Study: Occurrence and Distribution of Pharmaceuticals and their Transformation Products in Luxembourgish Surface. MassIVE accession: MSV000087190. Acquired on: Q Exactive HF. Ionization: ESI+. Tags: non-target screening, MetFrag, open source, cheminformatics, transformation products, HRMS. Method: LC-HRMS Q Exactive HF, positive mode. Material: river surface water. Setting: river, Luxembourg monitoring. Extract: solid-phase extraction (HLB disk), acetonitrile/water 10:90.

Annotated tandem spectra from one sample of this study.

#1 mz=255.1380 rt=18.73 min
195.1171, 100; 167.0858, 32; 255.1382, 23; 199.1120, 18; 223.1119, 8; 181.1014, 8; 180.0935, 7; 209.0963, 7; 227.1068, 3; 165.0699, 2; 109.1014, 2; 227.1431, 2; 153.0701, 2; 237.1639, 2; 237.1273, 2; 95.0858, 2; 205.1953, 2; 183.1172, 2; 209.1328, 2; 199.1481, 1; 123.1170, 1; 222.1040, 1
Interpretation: The ion is C17H19O2+. Estimated probability 0.99.
Annotated peaks: m/z 255.1382 precursor; m/z 223.1119 C16H15O+ loss of CH4O; m/z 209.0963 C15H13O+ loss of C2H6O; m/z 199.1120 C14H15O+ loss of C3H4O; m/z 195.1171 C15H15+ loss of C2H4O2; m/z 181.1014 C14H13+ loss of C3H6O2; m/z 167.0858 C13H11+ loss of C4H8O2

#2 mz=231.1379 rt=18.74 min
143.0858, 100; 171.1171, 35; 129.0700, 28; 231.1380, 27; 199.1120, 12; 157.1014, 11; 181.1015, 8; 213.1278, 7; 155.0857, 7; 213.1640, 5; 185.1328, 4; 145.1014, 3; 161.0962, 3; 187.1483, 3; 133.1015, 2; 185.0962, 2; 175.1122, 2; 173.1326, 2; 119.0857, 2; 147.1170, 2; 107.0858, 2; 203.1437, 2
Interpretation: The ion is C15H19O2+. Estimated probability 0.99.
Annotated peaks: m/z 231.1380 precursor; m/z 213.1278 C15H17O+ loss of H2O; m/z 199.1120 C14H15O+ loss of CH4O; m/z 185.1328 C14H17+ loss of CH2O2; m/z 181.1015 C14H13+ loss of CH6O2; m/z 171.1171 C13H15+ loss of C2H4O2; m/z 157.1014 C12H13+ loss of C3H6O2; m/z 155.0857 C12H11+ loss of C3H8O2; m/z 143.0858 C11H11+ loss of C4H8O2; m/z 129.0700 C10H9+

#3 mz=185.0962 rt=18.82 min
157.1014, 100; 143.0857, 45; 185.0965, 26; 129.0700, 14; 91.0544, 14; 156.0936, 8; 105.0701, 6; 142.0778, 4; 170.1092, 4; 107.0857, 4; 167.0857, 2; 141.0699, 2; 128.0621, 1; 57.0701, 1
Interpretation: The ion is C13H13O+. Estimated probability 0.99.
Annotated peaks: m/z 185.0965 precursor; m/z 157.1014 C12H13+ loss of CO; m/z 143.0857 C11H11+ loss of C2H2O; m/z 129.0700 C10H9+ loss of C3H4O; m/z 105.0701 C8H9+ loss of C5H4O; m/z 91.0544 C7H7+ loss of C6H6O

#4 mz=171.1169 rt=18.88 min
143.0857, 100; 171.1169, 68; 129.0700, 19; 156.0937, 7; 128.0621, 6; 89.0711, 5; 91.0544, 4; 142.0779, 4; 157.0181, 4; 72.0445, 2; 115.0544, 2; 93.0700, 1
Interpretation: The ion is C13H15+. Estimated probability 0.99.
Annotated peaks: m/z 171.1169 precursor; m/z 143.0857 C11H11+ loss of C2H4; m/z 129.0700 C10H9+ loss of C3H6; m/z 91.0544 C7H7+ loss of C6H8

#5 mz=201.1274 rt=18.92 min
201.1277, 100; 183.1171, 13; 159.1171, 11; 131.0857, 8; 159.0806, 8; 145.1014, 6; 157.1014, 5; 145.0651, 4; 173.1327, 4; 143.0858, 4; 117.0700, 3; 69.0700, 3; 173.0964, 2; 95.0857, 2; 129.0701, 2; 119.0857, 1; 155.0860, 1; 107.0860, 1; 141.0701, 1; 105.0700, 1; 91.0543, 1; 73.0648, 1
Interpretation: The ion is C14H17O+. Estimated probability 1.00.
Annotated peaks: m/z 201.1277 precursor; m/z 183.1171 C14H15+ loss of H2O; m/z 173.1327 C13H17+ loss of CO; m/z 173.0964 C12H13O+ loss of C2H4; m/z 159.1171 C12H15+ loss of C2H2O; m/z 159.0806 C11H11O+ loss of C3H6; m/z 157.1014 C12H13+ loss of C2H4O; m/z 155.0860 C12H11+ loss of C2H6O; m/z 145.1014 C11H13+ loss of C3H4O; m/z 145.0651 C10H9O+ loss of C4H8; m/z 143.0858 C11H11+ loss of C3H6O; m/z 141.0701 C11H9+ loss of C3H8O; m/z 131.0857 C10H11+ loss of C4H6O; m/z 129.0701 C10H9+ loss of C4H8O; m/z 119.0857 C9H11+ loss of C5H6O; m/z 117.0700 C9H9+ loss of C5H8O; m/z 107.0860 C8H11+ loss of C6H6O; m/z 105.0700 C8H9+ loss of C6H8O; m/z 95.0857 C7H11+; m/z 91.0543 C7H7+; m/z 73.0648 C4H9O+; m/z 69.0700 C5H9+

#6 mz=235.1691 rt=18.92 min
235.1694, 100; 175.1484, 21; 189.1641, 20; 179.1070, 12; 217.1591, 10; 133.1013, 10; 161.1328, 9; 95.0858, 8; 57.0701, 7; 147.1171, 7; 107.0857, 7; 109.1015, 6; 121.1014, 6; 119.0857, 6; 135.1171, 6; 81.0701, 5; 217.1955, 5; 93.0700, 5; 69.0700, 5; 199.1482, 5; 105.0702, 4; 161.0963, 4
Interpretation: The ion is C15H23O2+. Estimated probability 1.00.
Annotated peaks: m/z 235.1694 precursor; m/z 217.1591 C15H21O+ loss of H2O; m/z 199.1482 C15H19+ loss of 2 H2O; m/z 189.1641 C14H21+ loss of CH2O2; m/z 179.1070 C11H15O2+ loss of C4H8; m/z 175.1484 C13H19+ loss of C2H4O2; m/z 161.1328 C12H17+ loss of C3H6O2; m/z 161.0963 C11H13O+ loss of C4H10O; m/z 147.1171 C11H15+ loss of C4H8O2; m/z 135.1171 C10H15+; m/z 133.1013 C10H13+; m/z 121.1014 C9H13+; m/z 119.0857 C9H11+; m/z 109.1015 C8H13+; m/z 107.0857 C8H11+; m/z 105.0702 C8H9+; m/z 95.0858 C7H11+; m/z 93.0700 C7H9+; m/z 81.0701 C6H9+; m/z 69.0700 C5H9+; m/z 57.0701 C4H9+

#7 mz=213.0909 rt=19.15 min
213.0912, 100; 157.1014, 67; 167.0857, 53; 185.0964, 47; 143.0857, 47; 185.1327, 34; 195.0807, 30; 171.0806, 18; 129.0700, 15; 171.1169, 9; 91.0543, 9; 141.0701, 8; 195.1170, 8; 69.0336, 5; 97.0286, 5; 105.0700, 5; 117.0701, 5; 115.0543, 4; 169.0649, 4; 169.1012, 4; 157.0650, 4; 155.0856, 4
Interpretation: The ion is C14H13O2+. Estimated probability 1.00.
Annotated peaks: m/z 213.0912 precursor; m/z 195.0807 C14H11O+ loss of H2O; m/z 185.0964 C13H13O+ loss of CO; m/z 171.0806 C12H11O+ loss of C2H2O; m/z 169.1012 C13H13+ loss of CO2; m/z 169.0649 C12H9O+ loss of C2H4O; m/z 167.0857 C13H11+ loss of CH2O2; m/z 157.1014 C12H13+ loss of C2O2; m/z 157.0650 C11H9O+ loss of C3H4O; m/z 155.0856 C12H11+ loss of C2H2O2; m/z 143.0857 C11H11+ loss of C3H2O2; m/z 141.0701 C11H9+ loss of C3H4O2; m/z 129.0700 C10H9+ loss of C4H4O2; m/z 117.0701 C9H9+ loss of C5H4O2; m/z 115.0543 C9H7+ loss of C5H6O2; m/z 105.0700 C8H9+; m/z 97.0286 C5H5O2+; m/z 91.0543 C7H7+; m/z 69.0336 C4H5O+

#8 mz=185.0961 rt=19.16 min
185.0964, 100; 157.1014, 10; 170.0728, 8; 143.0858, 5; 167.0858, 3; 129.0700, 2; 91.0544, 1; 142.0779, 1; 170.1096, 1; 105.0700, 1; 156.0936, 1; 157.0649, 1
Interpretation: The ion is C13H13O+. Estimated probability 0.99.
Annotated peaks: m/z 185.0964 precursor; m/z 170.0728 C12H10O+•; m/z 167.0858 C13H11+ loss of H2O; m/z 157.1014 C12H13+ loss of CO; m/z 157.0649 C11H9O+ loss of C2H4; m/z 143.0858 C11H11+ loss of C2H2O; m/z 142.0779 C11H10+•; m/z 129.0700 C10H9+ loss of C3H4O; m/z 105.0700 C8H9+ loss of C5H4O; m/z 91.0544 C7H7+ loss of C6H6O

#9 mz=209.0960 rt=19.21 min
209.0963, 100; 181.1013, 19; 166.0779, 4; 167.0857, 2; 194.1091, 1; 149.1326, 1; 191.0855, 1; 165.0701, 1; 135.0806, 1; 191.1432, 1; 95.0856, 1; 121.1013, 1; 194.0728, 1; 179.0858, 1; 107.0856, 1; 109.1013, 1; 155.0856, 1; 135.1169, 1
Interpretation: The ion is C15H13O+. Estimated probability 1.00.
Annotated peaks: m/z 209.0963 precursor; m/z 191.0855 C15H11+ loss of H2O; m/z 181.1013 C14H13+ loss of CO; m/z 167.0857 C13H11+ loss of C2H2O; m/z 166.0779 C13H10+•; m/z 165.0701 C13H9+ loss of C2H4O

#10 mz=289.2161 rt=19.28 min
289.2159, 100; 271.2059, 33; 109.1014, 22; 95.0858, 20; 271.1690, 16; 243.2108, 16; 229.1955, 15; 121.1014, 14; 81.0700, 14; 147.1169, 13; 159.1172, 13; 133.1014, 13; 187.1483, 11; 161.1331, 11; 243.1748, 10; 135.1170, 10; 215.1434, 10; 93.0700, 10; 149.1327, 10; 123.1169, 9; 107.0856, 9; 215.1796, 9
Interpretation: The ion is C19H29O2+. Estimated probability 1.00.
Annotated peaks: m/z 289.2159 precursor; m/z 271.2059 C19H27O+ loss of H2O; m/z 243.2108 C18H27+ loss of CH2O2; m/z 243.1748 C17H23O+ loss of C2H6O; m/z 229.1955 C17H25+ loss of C2H4O2; m/z 215.1796 C16H23+ loss of C3H6O2; m/z 215.1434 C15H19O+ loss of C4H10O; m/z 187.1483 C14H19+; m/z 161.1331 C12H17+; m/z 159.1172 C12H15+; m/z 149.1327 C11H17+; m/z 147.1169 C11H15+; m/z 135.1170 C10H15+; m/z 133.1014 C10H13+; m/z 123.1169 C9H15+; m/z 121.1014 C9H13+; m/z 109.1014 C8H13+; m/z 107.0856 C8H11+; m/z 95.0858 C7H11+; m/z 93.0700 C7H9+; m/z 81.0700 C6H9+

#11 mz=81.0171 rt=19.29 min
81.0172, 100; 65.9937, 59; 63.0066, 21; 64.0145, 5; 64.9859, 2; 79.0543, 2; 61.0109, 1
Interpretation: No annotation.

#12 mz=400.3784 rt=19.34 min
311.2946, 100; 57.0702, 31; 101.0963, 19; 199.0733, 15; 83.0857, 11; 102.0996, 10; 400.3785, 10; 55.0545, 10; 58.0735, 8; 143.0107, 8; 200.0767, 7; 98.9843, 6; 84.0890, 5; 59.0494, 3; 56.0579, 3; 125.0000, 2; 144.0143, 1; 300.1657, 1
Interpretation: The ion is C24H50NO3+. Estimated probability 0.98.
Possible structures for C24H50NO3 [M]+ (probability): 2-hydroxyethyl-dimethyl-(2-octadecanoyloxyethyl)azanium, CCCCCCCCCCCCCCCCCC(=O)OCC[N+](C)(C)CCO (0.18); not listed (0.82)
Annotated peaks: m/z 400.3785 precursor; m/z 311.2946 C20H39O2+ loss of C4H11NO; m/z 101.0963 C6H13O+; m/z 83.0857 C6H11+; m/z 57.0702 C4H9+; m/z 55.0545 C4H7+

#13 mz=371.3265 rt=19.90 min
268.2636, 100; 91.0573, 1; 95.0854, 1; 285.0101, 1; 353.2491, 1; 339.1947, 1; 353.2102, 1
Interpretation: The ion is C21H43N2O3+. Estimated probability 1.00.
Annotated peaks: m/z 268.2636 C17H34NO+

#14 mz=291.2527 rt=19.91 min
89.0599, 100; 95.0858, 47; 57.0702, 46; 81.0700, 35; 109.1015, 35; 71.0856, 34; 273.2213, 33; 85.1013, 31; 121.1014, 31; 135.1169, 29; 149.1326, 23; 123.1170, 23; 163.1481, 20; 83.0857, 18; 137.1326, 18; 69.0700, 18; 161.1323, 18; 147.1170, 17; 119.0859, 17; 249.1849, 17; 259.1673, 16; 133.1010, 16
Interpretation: Likely formula C16H34O4 ([M+H]+, ion C16H35O4+). Estimated probability 0.95.
Possible structures for C16H34O4 [M+H]+ (probability): 2-[2-(2-decoxyethoxy)ethoxy]ethanol, CCCCCCCCCCOCCOCCOCCO (0.28); not listed (0.72)
Annotated peaks: m/z 149.1326 C11H17+; m/z 147.1170 C11H15+; m/z 137.1326 C10H17+; m/z 135.1169 C10H15+; m/z 133.1010 C10H13+; m/z 123.1170 C9H15+; m/z 121.1014 C9H13+; m/z 119.0859 C9H11+; m/z 109.1015 C8H13+; m/z 95.0858 C7H11+; m/z 85.1013 C6H13+; m/z 83.0857 C6H11+; m/z 81.0700 C6H9+; m/z 71.0856 C5H11+; m/z 69.0700 C5H9+; m/z 57.0702 C4H9+

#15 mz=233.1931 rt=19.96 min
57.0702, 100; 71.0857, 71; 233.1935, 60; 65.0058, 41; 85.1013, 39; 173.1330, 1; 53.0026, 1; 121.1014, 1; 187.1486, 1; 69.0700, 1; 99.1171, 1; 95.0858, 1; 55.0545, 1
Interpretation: Likely formula C13H28OS ([M+H]+, ion C13H29OS+). Estimated probability 0.98.
Possible structures for C13H28OS [M+H]+ (probability): 1-methylsulfinyldodecane, CCCCCCCCCCCCS(C)=O (0.47); not listed (0.53)
Annotated peaks: m/z 233.1935 precursor; m/z 85.1013 C6H13+; m/z 71.0857 C5H11+; m/z 65.0058 CH5OS+; m/z 57.0702 C4H9+

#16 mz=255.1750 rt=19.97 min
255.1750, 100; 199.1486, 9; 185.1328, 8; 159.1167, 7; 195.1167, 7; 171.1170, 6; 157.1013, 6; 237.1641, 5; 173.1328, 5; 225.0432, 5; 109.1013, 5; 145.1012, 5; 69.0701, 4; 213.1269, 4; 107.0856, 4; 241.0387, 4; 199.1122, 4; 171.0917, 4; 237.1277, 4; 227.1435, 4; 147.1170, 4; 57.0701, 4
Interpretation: The ion is C18H23O+. Estimated probability 0.99.
Annotated peaks: m/z 255.1750 precursor; m/z 237.1641 C18H21+ loss of H2O; m/z 227.1435 C16H19O+ loss of C2H4; m/z 213.1269 C15H17O+ loss of C3H6; m/z 199.1486 C15H19+ loss of C3H4O; m/z 199.1122 C14H15O+ loss of C4H8; m/z 195.1167 C15H15+ loss of C3H8O; m/z 185.1328 C14H17+ loss of C4H6O; m/z 173.1328 C13H17+ loss of C5H6O; m/z 171.1170 C13H15+ loss of C5H8O; m/z 159.1167 C12H15+ loss of C6H8O; m/z 157.1013 C12H13+ loss of C6H10O; m/z 147.1170 C11H15+; m/z 145.1012 C11H13+; m/z 109.1013 C8H13+; m/z 107.0856 C8H11+; m/z 69.0701 C5H9+; m/z 57.0701 C4H9+

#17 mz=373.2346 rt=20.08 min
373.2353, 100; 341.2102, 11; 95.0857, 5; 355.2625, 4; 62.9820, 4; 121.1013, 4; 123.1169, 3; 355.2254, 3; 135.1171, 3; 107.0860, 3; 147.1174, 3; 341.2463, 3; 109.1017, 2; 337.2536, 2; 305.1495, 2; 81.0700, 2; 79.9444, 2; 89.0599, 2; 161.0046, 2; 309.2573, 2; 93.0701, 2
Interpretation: Likely formula C21H34O4 ([M+Na]+, ion C21H34NaO4+). Estimated probability 0.98.
Possible structures for C21H34O4 [M+Na]+ (probability): COC1C=C(CCCC(C)C=CC2C(C)(C)CCCC2(C)O)C(=O)O1 (0.09); COCC1=CCC2C(C)(C)CCCC2(C)C1CCC(=CC(=O)O)CO (0.05); not listed (0.86)
Annotated peaks: m/z 373.2353 precursor; m/z 355.2254 C21H32NaO3+ loss of H2O; m/z 341.2102 C20H30NaO3+ loss of CH4O; m/z 147.1174 C11H15+; m/z 135.1171 C10H15+; m/z 123.1169 C9H15+; m/z 121.1013 C9H13+; m/z 109.1017 C8H13+; m/z 107.0860 C8H11+; m/z 95.0857 C7H11+; m/z 93.0701 C7H9+; m/z 81.0700 C6H9+

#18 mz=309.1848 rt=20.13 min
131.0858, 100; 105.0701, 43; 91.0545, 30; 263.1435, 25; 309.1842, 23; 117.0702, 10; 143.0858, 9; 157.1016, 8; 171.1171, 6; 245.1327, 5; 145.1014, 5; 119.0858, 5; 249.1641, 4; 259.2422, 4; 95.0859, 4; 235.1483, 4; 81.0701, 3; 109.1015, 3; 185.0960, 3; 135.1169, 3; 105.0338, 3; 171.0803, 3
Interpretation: The ion is C21H25O2+. Estimated probability 1.00.
Annotated peaks: m/z 309.1842 precursor; m/z 263.1435 C19H19O+ loss of C2H6O; m/z 249.1641 C19H21+ loss of C2H4O2; m/z 245.1327 C19H17+ loss of C2H8O2; m/z 171.1171 C13H15+; m/z 157.1016 C12H13+; m/z 145.1014 C11H13+; m/z 143.0858 C11H11+; m/z 131.0858 C10H11+; m/z 119.0858 C9H11+; m/z 117.0702 C9H9+; m/z 105.0701 C8H9+; m/z 91.0545 C7H7+

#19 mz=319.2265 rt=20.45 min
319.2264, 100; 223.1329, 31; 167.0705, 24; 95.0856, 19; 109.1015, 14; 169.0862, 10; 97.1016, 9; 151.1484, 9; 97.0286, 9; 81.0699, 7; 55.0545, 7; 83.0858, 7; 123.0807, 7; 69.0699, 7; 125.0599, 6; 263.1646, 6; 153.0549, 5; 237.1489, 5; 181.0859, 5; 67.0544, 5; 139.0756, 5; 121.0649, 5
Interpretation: The ion is C20H31O3+. Estimated probability 1.00.
Annotated peaks: m/z 319.2264 precursor; m/z 263.1646 C16H23O3+ loss of C4H8; m/z 237.1489 C14H21O3+ loss of C6H10; m/z 223.1329 C13H19O3+ loss of C7H12; m/z 181.0859 C10H13O3+; m/z 169.0862 C9H13O3+; m/z 167.0705 C9H11O3+; m/z 153.0549 C8H9O3+; m/z 151.1484 C11H19+; m/z 139.0756 C8H11O2+; m/z 125.0599 C7H9O2+; m/z 123.0807 C8H11O+; m/z 121.0649 C8H9O+; m/z 109.1015 C8H13+; m/z 97.1016 C7H13+; m/z 97.0286 C5H5O2+; m/z 95.0856 C7H11+; m/z 83.0858 C6H11+; m/z 81.0699 C6H9+; m/z 69.0699 C5H9+; m/z 67.0544 C5H7+; m/z 55.0545 C4H7+

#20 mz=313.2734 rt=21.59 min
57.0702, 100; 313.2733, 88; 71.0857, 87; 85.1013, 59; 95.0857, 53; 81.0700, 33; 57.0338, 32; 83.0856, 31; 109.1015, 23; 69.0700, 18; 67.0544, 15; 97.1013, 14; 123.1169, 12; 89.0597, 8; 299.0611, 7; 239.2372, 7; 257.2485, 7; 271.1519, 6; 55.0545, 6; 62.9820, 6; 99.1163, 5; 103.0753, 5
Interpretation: The ion is C19H37O3+. Estimated probability 1.00.
Annotated peaks: m/z 313.2733 precursor; m/z 257.2485 C16H33O2+ loss of C3H4O; m/z 239.2372 C16H31O+ loss of C3H6O2; m/z 123.1169 C9H15+; m/z 109.1015 C8H13+; m/z 103.0753 C5H11O2+; m/z 99.1163 C7H15+; m/z 97.1013 C7H13+; m/z 95.0857 C7H11+; m/z 85.1013 C6H13+; m/z 83.0856 C6H11+; m/z 81.0700 C6H9+; m/z 71.0857 C5H11+; m/z 69.0700 C5H9+; m/z 67.0544 C5H7+; m/z 57.0702 C4H9+; m/z 57.0338 C3H5O+; m/z 55.0545 C4H7+

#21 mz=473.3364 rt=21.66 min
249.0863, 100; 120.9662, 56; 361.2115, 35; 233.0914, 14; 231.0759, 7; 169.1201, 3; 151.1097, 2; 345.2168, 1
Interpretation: Likely formula C24H51O5P ([M+Na]+, ion C24H51NaO5P+). Class: Organic phosphoric acids and derivatives. Estimated probability 0.96.
Annotated peaks: m/z 361.2115 C16H35NaO5P+; m/z 249.0863 C8H19NaO5P+; m/z 233.0914 C8H19NaO4P+; m/z 231.0759 C8H17NaO4P+

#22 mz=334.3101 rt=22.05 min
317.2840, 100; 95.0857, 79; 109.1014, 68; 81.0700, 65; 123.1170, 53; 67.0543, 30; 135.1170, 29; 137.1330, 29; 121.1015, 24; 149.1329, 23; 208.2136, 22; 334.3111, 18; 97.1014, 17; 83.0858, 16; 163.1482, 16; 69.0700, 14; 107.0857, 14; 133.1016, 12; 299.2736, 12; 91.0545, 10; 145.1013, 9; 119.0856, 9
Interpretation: The ion is C22H40NO+. Estimated probability 1.00.
Annotated peaks: m/z 334.3111 precursor; m/z 317.2840 C22H37O+ loss of NH3; m/z 299.2736 C22H35+ loss of H2O + NH3; m/z 163.1482 C12H19+; m/z 149.1329 C11H17+; m/z 145.1013 C11H13+; m/z 137.1330 C10H17+; m/z 135.1170 C10H15+; m/z 133.1016 C10H13+; m/z 123.1170 C9H15+; m/z 121.1015 C9H13+; m/z 119.0856 C9H11+; m/z 109.1014 C8H13+; m/z 107.0857 C8H11+; m/z 97.1014 C7H13+; m/z 95.0857 C7H11+; m/z 91.0545 C7H7+; m/z 83.0858 C6H11+; m/z 81.0700 C6H9+; m/z 69.0700 C5H9+; m/z 67.0543 C5H7+

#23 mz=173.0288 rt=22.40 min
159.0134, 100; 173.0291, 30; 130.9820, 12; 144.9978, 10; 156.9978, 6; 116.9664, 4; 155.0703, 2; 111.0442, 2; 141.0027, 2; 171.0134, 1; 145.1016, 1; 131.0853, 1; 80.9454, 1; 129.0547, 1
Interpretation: Unknown.

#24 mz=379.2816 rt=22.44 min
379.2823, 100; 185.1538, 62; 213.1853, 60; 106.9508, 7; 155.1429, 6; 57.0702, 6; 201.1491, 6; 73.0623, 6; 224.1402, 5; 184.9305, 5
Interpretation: Likely formula C21H40O4 ([M+Na]+, ion C21H40NaO4+). Class: Fatty Acyls. Estimated probability 0.95.
Possible structures for C21H40O4 [M+Na]+ (probability): 3-octanoyloxypropyl decanoate, CCCCCCCCCC(=O)OCCCOC(=O)CCCCCCC (0.45); 1-octanoyloxypropan-2-yl decanoate, CCCCCCCCCC(=O)OC(C)COC(=O)CCCCCCC (0.21); 2-octanoyloxypropyl decanoate, CCCCCCCCCC(=O)OCC(C)OC(=O)CCCCCCC (0.12); not listed (0.22)
Annotated peaks: m/z 379.2823 precursor; m/z 213.1853 C13H25O2+; m/z 201.1491 C11H21O3+; m/z 185.1538 C11H21O2+; m/z 155.1429 C10H19O+; m/z 57.0702 C4H9+

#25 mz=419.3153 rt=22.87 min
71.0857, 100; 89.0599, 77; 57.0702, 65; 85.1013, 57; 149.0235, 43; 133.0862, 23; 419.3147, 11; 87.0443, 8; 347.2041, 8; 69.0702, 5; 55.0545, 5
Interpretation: Likely formula C26H42O4 ([M+H]+, ion C26H43O4+). Estimated probability 0.94.
Possible structures for C26H42O4 [M+H]+ (probability): Diisononyl phthalate, CC(C)CCCCCCOC(=O)c1ccccc1C(=O)OCCCCCCC(C)C (0.30); Maxacalcitol, C=C1C(=CC=C2CCCC3(C)C2CCC3C(C)OCCC(C)(C)O)CC(O)CC1O (0.23); Bis(3,5,5-trimethylhexyl) phthalate, CC(CCOC(=O)c1ccccc1C(=O)OCCC(C)CC(C)(C)C)CC(C)(C)C (0.09); Dinonyl phthalate, CCCCCCCCCOC(=O)c1ccccc1C(=O)OCCCCCCCCC (0.07); CC(C)CCCCCCCOC(=O)c1ccccc1C(=O)OCCCCCC(C)C (0.04); not listed (0.27)
Annotated peaks: m/z 419.3147 precursor; m/z 149.0235 C8H5O3+; m/z 87.0443 C4H7O2+; m/z 85.1013 C6H13+; m/z 71.0857 C5H11+; m/z 69.0702 C5H9+; m/z 57.0702 C4H9+; m/z 55.0545 C4H7+

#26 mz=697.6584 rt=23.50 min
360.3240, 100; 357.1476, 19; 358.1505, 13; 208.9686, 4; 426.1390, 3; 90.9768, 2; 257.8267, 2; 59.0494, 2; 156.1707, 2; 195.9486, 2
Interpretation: The ion is C44H86N2NaO2+. Another ion of the same compound would help confirm this. Estimated probability 0.97.
Annotated peaks: m/z 360.3240 C22H43NNaO+

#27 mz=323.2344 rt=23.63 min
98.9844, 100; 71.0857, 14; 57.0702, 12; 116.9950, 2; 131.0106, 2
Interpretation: Likely formula C16H35O4P ([M+H]+, ion C16H36O4P+). Estimated probability 1.00.
Possible structures for C16H35O4P [M+H]+ (probability): Bis(2-ethylhexyl) phosphate, CCCCC(CC)COP(=O)(O)OCC(CC)CCCC (0.30); dioctyl hydrogen phosphate, CCCCCCCCOP(=O)(O)OCCCCCCCC (0.04); bis(6-methylheptyl) hydrogen phosphate, CC(C)CCCCCOP(=O)(O)OCCCCCC(C)C (0.03); not listed (0.63)
Annotated peaks: m/z 98.9844 H4O4P+; m/z 71.0857 C5H11+; m/z 57.0702 C4H9+
